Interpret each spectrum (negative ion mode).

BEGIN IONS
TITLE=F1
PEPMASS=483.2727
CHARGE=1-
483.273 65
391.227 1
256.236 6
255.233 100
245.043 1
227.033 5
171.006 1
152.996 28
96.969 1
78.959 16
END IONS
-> Level 3: LPG 16:0 | C22H45O9P | [M-H]-. Energy setting: 27.5.
Peak formulas, by exact mass: 483.273 precursor; 255.233 C16H31O2-; 227.033 C6H12O7P-; 152.996 C3H6O5P-; 78.959 O3P-

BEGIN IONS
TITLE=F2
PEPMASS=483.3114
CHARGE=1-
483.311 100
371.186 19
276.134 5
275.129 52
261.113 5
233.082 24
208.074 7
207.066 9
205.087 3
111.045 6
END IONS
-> C30H43O5-; most likely C30H44O5 as [M-H]-. No structure assigned. (p = 0.99). Energy setting: 27.5.
Candidates for C30H44O5 [M-H]-, with the chance of each: 0.13 C=C(C)C1CCC(C)(O)C1CC1=C(O)C(CC=C(C)C)(CC=C(C)C)C(=O)C(C(=O)C(C)C)=C1O; 0.05 CC(C)=CCCC1(C)C(O)CC2(CC=C(C)C)C(=O)C1(C(=O)C(C)C)C(=O)C(CC=C(C)C)=C2O; 0.04 CC(C)=CCC1(CC=C(C)C)C(=O)C(C(=O)C(C)C)=C(O)C(C2CC3(C(C)C)CCC2(C)O3)=C1O; 0.03 C=C(C)C1CCC(C)(O)C(C2=C(O)C(CC=C(C)C)(CC=C(C)C)C(=O)C(C(=O)C(C)C)=C2O)C1; 0.75 none of these
Peak formulas, by exact mass: 483.311 precursor; 275.129 C16H19O4-; 261.113 C15H17O4-; 233.082 C13H13O4-; 208.074 C11H12O4-•; 207.066 C11H11O4-; 205.087 C12H13O3-; 111.045 C6H7O2-

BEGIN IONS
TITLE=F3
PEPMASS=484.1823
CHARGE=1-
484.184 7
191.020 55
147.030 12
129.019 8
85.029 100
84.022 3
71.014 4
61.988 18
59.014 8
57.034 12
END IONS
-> Best ion formula, uncertain: C22H30NO11-. (p = 0.70). Energy setting: 27.5.
Peak formulas, by exact mass: 484.184 precursor; 191.020 C6H7O7-; 147.030 C5H7O5-; 129.019 C5H5O4-; 85.029 C4H5O2-; 71.014 C3H3O2-; 59.014 C2H3O2-; 57.034 C3H5O-

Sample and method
Organism listed for the study: Zanthoxylum armatum
Instrument: Q Exactive
Data set: Reference metabolome of Zanthoxylum armatum, several tissues, redundant spectra removed
